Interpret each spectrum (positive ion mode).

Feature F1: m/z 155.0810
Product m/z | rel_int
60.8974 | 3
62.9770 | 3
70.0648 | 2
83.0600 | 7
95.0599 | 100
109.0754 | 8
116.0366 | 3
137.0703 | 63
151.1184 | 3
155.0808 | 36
Ion C7H11N2O2+, likely [M+H]+ of C7H10N2O2; structure open. RT = 7.0 min Energy setting: 35.
Candidates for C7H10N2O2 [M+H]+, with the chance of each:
0.23 3-(1-methylimidazol-4-yl)propanoic acid, Cn1cnc(CCC(=O)O)c1
0.77 none of these

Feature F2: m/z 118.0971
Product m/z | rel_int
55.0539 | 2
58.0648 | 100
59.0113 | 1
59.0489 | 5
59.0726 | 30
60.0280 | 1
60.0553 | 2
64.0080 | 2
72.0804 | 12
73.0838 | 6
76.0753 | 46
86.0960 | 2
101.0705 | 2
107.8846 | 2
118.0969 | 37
Main product ions: 76.0753 C3H10NO+, 59.0489 C3H7O+, 58.0648 C3H8N+. Ion C4H12N3O+, likely [M+H]+ of C4H11N3O; structure open. Class: Organonitrogen compounds. RT = 7.3 min Energy setting: 35.
Candidates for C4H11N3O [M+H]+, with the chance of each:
0.44 2-(3-hydroxypropyl)guanidine, N=C(N)NCCCO
0.56 none of these

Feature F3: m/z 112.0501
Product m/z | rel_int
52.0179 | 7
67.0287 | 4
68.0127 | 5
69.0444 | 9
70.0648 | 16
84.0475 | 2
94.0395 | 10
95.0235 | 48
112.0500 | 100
Cytosine, C4H5N3O, [M+H]+, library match (level 2). SMILES Nc1ccnc(=O)[nH]1. Class: Diazines. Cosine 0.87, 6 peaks. RT = 7.0 min Energy setting: 35.

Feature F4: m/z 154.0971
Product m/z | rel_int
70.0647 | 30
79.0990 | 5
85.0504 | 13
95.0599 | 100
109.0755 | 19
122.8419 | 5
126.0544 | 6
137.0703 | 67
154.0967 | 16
Main product ions: 137.0703 C7H9N2O+, 109.0755 C6H9N2+, 95.0599 C5H7N2+, 70.0647 C4H8N+. Ion C7H12N3O+, likely [M+H]+ of C7H11N3O; structure open. RT = 6.9 min Energy setting: 35.

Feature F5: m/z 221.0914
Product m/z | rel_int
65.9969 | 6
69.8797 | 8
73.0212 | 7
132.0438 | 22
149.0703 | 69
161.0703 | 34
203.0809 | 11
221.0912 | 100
Peaks explained: 161.0703 C9H9N2O+, 149.0703 C8H9N2O+, 132.0438 C8H6NO+. The ion is C11H13N2O3+. RT = 7.0 min Energy setting: 35.
Candidates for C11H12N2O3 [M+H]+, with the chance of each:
0.06 3-(5-amino-3-oxo-1H-isoindol-2-yl)propanoic acid, Nc1ccc2c(c1)C(=O)N(CCC(=O)O)C2
0.04 3-(1-methyl-7-oxopyrrolo[2,3-c]pyridin-6-yl)propanoic acid, Cn1ccc2ccn(CCC(=O)O)c(=O)c21
0.03 CC(=O)OCc1c2c(O)cccc2nn1C (in silico)
0.87 none of these

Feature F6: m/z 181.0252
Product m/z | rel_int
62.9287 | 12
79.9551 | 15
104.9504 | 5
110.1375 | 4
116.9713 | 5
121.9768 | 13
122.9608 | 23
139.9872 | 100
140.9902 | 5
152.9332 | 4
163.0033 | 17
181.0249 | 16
Not annotated. RT = 7.3 min Energy setting: 35.

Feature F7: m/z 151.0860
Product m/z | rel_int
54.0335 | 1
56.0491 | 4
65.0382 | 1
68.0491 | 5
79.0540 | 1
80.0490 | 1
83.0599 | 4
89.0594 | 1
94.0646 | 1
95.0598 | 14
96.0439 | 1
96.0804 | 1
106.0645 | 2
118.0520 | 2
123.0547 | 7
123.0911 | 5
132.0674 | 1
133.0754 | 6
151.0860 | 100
Fragment formulas: 133.0754 C8H9N2+, 123.0547 C6H7N2O+, 95.0598 C5H7N2+. Ion C8H11N2O+, likely [M+H]+ of C8H10N2O; structure open. RT = 6.8 min Energy setting: 35.
Candidates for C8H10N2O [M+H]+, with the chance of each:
0.13 7,8-Dihydro-3-methylpyrrolo[1,2-a]pyrimidin-2(6H)-one, Cc1cn2c(nc1=O)CCC2
0.87 none of these

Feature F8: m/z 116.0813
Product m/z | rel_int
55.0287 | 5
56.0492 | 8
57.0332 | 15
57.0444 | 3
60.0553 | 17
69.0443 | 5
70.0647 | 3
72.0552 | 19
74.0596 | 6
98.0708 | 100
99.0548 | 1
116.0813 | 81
Assigned ions: 99.0548 C4H7N2O+, 98.0708 C4H8N3+, 57.0444 C2H5N2+, 57.0332 C3H5O+, 56.0492 C3H6N+. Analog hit: 3-Guanidinopropionic acid | N=C(N)NCCC(=O)O | [M+H]+ | delta -15.9949 | -O. (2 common, 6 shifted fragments) That gives C4H9N3O ([M+H]+). Treat the relationship as a lead only. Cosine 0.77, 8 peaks. RT = 7.4 min Energy setting: 35.

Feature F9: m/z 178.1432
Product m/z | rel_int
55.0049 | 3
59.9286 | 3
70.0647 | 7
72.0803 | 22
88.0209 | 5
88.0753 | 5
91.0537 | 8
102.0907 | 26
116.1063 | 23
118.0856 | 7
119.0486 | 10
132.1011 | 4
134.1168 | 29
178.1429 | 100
Fragments: 134.1168 C6H16NO2+, 116.1063 C6H14NO+, 102.0907 C5H12NO+, 72.0803 C4H10N+. The ion is C8H20NO3+. Class: Organonitrogen compounds. RT = 7.1 min Energy setting: 35.

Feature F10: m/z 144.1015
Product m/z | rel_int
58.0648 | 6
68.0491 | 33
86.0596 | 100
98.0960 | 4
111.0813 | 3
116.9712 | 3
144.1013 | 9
Assigned ions: 98.0960 C6H12N+, 86.0596 C4H8NO+, 68.0491 C4H6N+, 58.0648 C3H8N+. The ion is C7H14NO2+. RT = 6.8 min Energy setting: 35.

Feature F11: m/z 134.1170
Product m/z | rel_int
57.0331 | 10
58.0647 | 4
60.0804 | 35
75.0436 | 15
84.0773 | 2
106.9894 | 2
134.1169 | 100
Assigned ions: 75.0436 C3H7O2+, 60.0804 C3H10N+, 58.0647 C3H8N+, 57.0331 C3H5O+. The ion is C6H16NO2+. RT = 7.1 min Energy setting: 35.

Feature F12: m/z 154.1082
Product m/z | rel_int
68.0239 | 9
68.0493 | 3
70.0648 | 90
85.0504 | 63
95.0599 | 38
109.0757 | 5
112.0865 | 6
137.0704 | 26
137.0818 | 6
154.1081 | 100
Assigned ions: 137.0818 C6H9N4+, 112.0865 C5H10N3+, 95.0599 C5H7N2+, 70.0648 C4H8N+. Ion C6H12N5+, likely [M+H]+ of C6H11N5; structure open. RT = 6.9 min Energy setting: 35.
Candidates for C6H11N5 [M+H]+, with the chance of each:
0.06 6-propyl-1,3,5-triazine-2,4-diamine, CCCc1nc(N)nc(N)n1
0.05 6-propan-2-yl-1,3,5-triazine-2,4-diamine, CC(C)c1nc(N)nc(N)n1
0.89 none of these

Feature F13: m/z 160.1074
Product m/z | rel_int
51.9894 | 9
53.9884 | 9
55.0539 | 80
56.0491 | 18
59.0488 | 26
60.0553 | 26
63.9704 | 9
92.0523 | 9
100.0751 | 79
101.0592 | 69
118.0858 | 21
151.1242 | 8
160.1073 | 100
Ion C6H14N3O2+, likely [M+H]+ of C6H13N3O2; structure open. RT = 6.8 min Energy setting: 35.
Candidates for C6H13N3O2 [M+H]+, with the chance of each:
0.31 delta-guanidinovaleric acid, N=C(N)NCCCCC(=O)O
0.69 none of these

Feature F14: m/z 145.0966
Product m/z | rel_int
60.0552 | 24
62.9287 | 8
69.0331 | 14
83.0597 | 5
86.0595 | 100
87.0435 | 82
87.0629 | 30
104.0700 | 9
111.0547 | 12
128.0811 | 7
Main product ions: 111.0547 C5H7N2O+, 104.0700 C4H10NO2+, 87.0435 C4H7O2+, 86.0595 C4H8NO+, 83.0597 C4H7N2+, 69.0331 C4H5O+. Ion C6H13N2O2+, likely [M+H]+ of C6H12N2O2; structure open. Class: Carboxylic acids and derivatives. RT = 7.5 min Energy setting: 35.
Candidates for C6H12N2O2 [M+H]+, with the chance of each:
0.22 CC(N)=NCCCC(=O)O (in silico)
0.78 none of these

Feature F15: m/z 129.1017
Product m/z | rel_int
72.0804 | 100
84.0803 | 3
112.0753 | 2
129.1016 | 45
Ion C6H13N2O+, likely [M+H]+ of C6H12N2O; structure open. Class: Carboxylic acids and derivatives. RT = 7.4 min Energy setting: 35.
Candidates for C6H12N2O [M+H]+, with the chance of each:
0.32 2-amino-1-pyrrolidin-1-ylethanone, NCC(=O)N1CCCC1
0.68 none of these

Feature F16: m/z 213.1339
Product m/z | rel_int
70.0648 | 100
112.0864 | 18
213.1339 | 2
Fragment formulas: 112.0864 C5H10N3+, 70.0648 C4H8N+. The ion is C9H17N4O2+. RT = 6.9 min Energy setting: 35.

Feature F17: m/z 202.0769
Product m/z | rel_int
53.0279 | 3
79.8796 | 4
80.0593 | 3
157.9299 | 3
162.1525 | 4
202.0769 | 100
No annotation. RT = 7.3 min Energy setting: 35.

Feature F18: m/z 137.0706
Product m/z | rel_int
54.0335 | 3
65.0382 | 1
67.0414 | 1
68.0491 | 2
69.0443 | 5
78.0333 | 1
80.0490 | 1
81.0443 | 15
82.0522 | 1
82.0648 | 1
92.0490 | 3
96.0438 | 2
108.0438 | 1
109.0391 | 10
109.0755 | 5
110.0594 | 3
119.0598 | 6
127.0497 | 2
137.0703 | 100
Fragments: 109.0391 C5H5N2O+, 81.0443 C4H5N2+. The ion is C7H9N2O+. RT = 6.8 min Energy setting: 35.

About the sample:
Sample origin: Homo sapiens
Acquired on: Obitrap ID-X Tribrid
Time: 219 days post-mortem
Material: tibial bone
Clinical group: deceased body donor
Method: HILIC, positive ESI, metabolomics
Decomposition stage: Skeletonised
Data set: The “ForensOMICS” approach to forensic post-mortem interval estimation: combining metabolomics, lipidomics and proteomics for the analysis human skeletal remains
